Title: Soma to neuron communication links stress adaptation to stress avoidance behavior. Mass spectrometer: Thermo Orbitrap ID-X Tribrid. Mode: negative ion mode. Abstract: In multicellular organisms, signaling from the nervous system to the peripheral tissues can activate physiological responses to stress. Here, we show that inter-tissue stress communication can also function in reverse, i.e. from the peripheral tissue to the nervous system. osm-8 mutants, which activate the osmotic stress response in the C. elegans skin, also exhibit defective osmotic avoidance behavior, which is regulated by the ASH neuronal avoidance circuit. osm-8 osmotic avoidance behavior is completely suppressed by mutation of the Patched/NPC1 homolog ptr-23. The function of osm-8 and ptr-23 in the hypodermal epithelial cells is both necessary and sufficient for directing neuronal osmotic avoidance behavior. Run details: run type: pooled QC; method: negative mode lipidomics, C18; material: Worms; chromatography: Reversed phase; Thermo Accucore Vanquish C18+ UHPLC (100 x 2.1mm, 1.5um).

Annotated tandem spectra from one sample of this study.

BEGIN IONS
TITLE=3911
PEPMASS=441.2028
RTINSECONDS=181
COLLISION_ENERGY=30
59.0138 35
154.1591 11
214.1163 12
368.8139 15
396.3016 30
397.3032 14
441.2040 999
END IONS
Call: Unknown.

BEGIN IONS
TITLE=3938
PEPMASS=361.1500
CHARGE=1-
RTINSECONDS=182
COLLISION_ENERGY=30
57.0344 44 C3H5O-
59.0138 608 C2H3O2-
301.1661 999
END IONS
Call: Composition C16H25O9-; not identified further. Another ion of the same compound would help confirm this.

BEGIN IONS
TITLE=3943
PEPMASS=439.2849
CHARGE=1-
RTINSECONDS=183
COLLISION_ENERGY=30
338.2253 53 C23H30O2-•
339.2333 17 C23H31O2-
382.2151 44 C24H30O4-•
395.2954 336 C27H39O2- (CO2 lost)
439.2853 999 C28H39O4- precursor
END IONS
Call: Likely formula C28H40O4 ([M-H]-, ion C28H39O4-).

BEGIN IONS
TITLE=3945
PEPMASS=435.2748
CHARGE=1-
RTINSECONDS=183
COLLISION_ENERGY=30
59.0138 999 C2H3O2-
END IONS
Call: Composition C25H39O6-; not identified further.

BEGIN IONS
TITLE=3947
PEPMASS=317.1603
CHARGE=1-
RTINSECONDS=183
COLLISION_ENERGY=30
57.0344 249 C3H5O-
59.0137 999 C2H3O2-
64.0645 224
87.0089 407 C3H3O3-
99.0456 604 C5H7O2-
113.0609 199 C6H9O2-
204.8442 168
257.1395 211 C13H21O5- (C2H4O2 lost)
END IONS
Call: Composition C15H25O7-; not identified further.

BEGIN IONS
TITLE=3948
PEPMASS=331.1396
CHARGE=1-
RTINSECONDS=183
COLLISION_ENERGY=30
59.0138 999 C2H3O2-
73.0296 90 C3H5O2-
85.0291 86 C4H5O2-
87.0088 150 C3H3O3-
248.1680 90
271.1196 162 C13H19O6- (C2H4O2 lost)
317.8322 94
END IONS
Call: Composition C15H23O8-; not identified further.

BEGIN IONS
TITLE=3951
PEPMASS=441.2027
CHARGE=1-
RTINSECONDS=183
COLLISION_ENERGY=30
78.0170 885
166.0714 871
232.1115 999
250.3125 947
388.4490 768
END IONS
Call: Unassigned.

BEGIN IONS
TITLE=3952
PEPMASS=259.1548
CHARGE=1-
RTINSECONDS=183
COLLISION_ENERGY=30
59.0138 838 C2H3O2-
87.0089 999 C3H3O3-
99.0451 299 C5H7O2-
106.1266 205
109.9768 157
259.1530 350 C13H23O5- precursor
END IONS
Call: Composition C13H23O5-; not identified further.

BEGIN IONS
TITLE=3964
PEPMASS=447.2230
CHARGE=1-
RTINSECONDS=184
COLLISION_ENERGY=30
59.0139 999 C2H3O2-
74.9294 406
87.0087 693 C3H3O3-
424.7512 357
END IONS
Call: Composition C21H35O10-; not identified further.

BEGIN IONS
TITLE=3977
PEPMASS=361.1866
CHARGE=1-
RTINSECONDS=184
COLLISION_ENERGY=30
57.0346 92 C3H5O-
59.0138 999 C2H3O2-
73.0292 85 C3H5O2-
87.0086 89 C3H3O3-
87.0454 50 C4H7O2-
97.0657 75 C6H9O-
99.0451 82 C5H7O2-
113.0605 95 C6H9O2-
301.1660 939 C15H25O6- (C2H4O2 lost)
END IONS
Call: Composition C17H29O8-; not identified further.

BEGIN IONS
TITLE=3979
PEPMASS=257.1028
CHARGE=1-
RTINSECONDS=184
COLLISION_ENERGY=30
57.0348 415 C3H5O-
62.0207 319
87.0088 901 C3H3O3-
99.0447 492 C5H7O2-
137.0609 464 C8H9O2-
153.0917 419 C9H13O2-
213.1148 418
257.1044 999 C12H17O6- precursor
END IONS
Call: Composition C12H17O6-; not identified further.

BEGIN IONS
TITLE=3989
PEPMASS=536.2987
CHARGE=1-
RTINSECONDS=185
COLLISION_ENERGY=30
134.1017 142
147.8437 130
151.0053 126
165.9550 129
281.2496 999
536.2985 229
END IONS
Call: No confident match or formula.

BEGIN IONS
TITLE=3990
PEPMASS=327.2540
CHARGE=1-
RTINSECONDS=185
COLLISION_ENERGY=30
59.0139 504 C2H3O2-
251.7763 170
273.1433 149
309.2440 226 C19H33O3- (H2O lost)
327.2551 999 C19H35O4- precursor
END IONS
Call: Composition C19H35O4-; not identified further.

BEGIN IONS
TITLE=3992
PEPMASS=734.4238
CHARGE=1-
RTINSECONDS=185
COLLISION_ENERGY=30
95.1017 187
109.0658 999 C7H9O-
152.1517 197
153.0561 642 C8H9O3-
171.0665 404 C8H11O4-
281.2491 815 C18H33O2-
506.3241 358 C25H49NO7P-
557.4743 194
660.3887 614 C33H59NO10P- (C3H6O2 lost)
662.9942 204
END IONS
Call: Composition C36H65NO12P-; not identified further.

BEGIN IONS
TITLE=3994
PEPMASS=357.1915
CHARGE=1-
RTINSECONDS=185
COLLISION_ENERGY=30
59.0138 999 C2H3O2-
87.0088 151 C3H3O3-
161.1491 78
189.8074 66
275.2020 77
END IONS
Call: Composition C18H29O7-; not identified further.

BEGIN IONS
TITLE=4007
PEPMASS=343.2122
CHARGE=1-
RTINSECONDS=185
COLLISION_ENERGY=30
59.0138 999 C2H3O2-
65.9671 438
87.0088 704 C3H3O3-
END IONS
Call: Composition C18H31O6-; not identified further.

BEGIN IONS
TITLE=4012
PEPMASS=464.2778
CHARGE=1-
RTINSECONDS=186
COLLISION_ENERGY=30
61.9885 52
196.0384 109 C5H11NO5P-
267.2332 999 C17H31O2-
301.2011 41
359.2164 45
377.1663 50
464.2793 129 C22H43NO7P- precursor
END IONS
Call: LPE 17:1, C22H44NO7P, [M-H]-; lysophosphatidylethanolamine by its class-specific fragments.

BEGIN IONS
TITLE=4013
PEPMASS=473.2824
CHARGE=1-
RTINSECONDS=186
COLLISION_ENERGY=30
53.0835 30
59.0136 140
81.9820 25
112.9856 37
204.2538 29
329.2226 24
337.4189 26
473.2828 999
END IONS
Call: Not annotated.

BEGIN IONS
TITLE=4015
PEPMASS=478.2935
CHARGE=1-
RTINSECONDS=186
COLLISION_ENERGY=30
281.2484 999 C18H33O2-
478.2941 41 C23H45NO7P- precursor
END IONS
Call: Level 3: LPE 18:1 | C23H46NO7P | [M-H]-.

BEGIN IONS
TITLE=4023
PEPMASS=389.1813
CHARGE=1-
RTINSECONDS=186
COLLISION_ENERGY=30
59.0138 999 C2H3O2-
87.0087 147 C3H3O3-
305.1292 96
339.0240 85
343.0443 96
END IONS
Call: Composition C18H29O9-; not identified further.

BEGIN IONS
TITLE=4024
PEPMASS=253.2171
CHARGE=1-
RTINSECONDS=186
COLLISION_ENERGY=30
80.9189 135
90.9422 119
209.1553 453 C13H21O2- (C3H8 lost)
253.2174 999 C16H29O2- precursor
END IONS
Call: Composition C16H29O2-; not identified further. May be an in-source fragment.

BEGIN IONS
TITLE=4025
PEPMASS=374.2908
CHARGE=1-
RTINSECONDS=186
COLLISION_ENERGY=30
59.0138 439 C2H3O2-
70.0298 119 C3H4NO-
101.9388 47
225.2227 113 C15H29O-
266.2492 66 C17H32NO-
270.8115 49
286.2727 51
289.1569 41
314.2249 55
314.2702 999 C18H36NO3- (C2H4O2 lost)
END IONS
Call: Composition C20H40NO5-; not identified further. Likely class: Carboxylic acids and derivatives.

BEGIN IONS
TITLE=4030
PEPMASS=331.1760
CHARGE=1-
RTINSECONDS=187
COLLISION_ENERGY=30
57.0345 110 C3H5O-
59.0138 999 C2H3O2-
64.9138 69
87.0088 106 C3H3O3-
271.1199 135
331.1783 102 C16H27O7- precursor
END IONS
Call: Composition C16H27O7-; not identified further.

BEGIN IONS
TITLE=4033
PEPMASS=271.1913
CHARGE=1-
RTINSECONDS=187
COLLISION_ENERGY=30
57.0347 213 C3H5O-
59.0138 999 C2H3O2-
60.0346 214
87.0086 270 C3H3O3-
182.8290 204
247.9377 193
257.9221 202
271.1919 686 C15H27O4- precursor
END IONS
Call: Composition C15H27O4-; not identified further.

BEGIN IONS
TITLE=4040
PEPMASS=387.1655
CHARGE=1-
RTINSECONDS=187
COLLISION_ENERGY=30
59.0137 999 C2H3O2-
79.0951 187
175.8598 215
END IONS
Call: Composition C18H27O9-; not identified further.

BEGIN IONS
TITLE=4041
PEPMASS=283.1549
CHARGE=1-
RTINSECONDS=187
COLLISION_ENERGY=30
83.0501 999 C5H7O-
99.0448 908 C5H7O2-
239.1631 638
END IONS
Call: Composition C15H23O5-; not identified further.

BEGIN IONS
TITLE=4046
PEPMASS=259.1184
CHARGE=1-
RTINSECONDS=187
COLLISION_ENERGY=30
59.0139 472 C2H3O2-
87.0087 999 C3H3O3-
143.0715 230 C7H11O3-
236.0732 174
254.0901 162
259.1194 952 C12H19O6- precursor
END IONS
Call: Composition C12H19O6-; not identified further.
Structure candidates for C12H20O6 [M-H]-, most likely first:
- 8-[(2S,4S)-2,4-dihydroxy-3-oxooxolan-2-yl]octanoic acid, O=C(O)CCCCCCCC1(O)OCC(O)C1=O: 0.18
- something else: 0.82

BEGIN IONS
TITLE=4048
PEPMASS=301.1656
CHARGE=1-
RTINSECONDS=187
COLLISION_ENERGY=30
59.0139 765 C2H3O2-
61.8995 183
87.0088 223 C3H3O3-
154.0714 196
217.0713 235 C9H13O6- (C6H12 lost)
301.1666 999 C15H25O6- precursor
END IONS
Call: Composition C15H25O6-; not identified further.

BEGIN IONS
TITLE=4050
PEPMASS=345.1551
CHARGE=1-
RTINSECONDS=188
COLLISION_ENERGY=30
57.0347 177 C3H5O-
59.0138 999 C2H3O2-
60.0361 147
73.0297 165 C3H5O2-
87.0087 402 C3H3O3-
113.0608 183 C6H9O2-
321.9032 176
345.1564 299 C16H25O8- precursor
END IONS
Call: Composition C16H25O8-; not identified further.

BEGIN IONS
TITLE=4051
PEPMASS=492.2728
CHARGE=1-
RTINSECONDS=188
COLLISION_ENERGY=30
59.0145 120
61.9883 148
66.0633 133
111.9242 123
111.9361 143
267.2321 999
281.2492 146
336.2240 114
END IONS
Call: Unknown.

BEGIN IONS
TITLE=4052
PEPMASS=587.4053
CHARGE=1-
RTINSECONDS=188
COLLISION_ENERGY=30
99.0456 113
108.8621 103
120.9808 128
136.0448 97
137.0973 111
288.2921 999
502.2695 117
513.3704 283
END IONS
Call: No annotation.

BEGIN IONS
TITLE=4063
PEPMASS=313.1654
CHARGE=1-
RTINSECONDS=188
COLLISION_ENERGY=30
59.0140 999 C2H3O2-
87.0093 290 C3H3O3-
91.0224 248
259.2986 185
END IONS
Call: Composition C16H25O6-; not identified further.

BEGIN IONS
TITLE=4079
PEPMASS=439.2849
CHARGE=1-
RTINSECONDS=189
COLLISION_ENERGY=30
338.2249 46 C23H30O2-•
339.2329 22 C23H31O2-
382.2148 41 C24H30O4-•
395.2955 325 C27H39O2- (CO2 lost)
439.2853 999 C28H39O4- precursor
END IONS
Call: Likely formula C28H40O4 ([M-H]-, ion C28H39O4-).
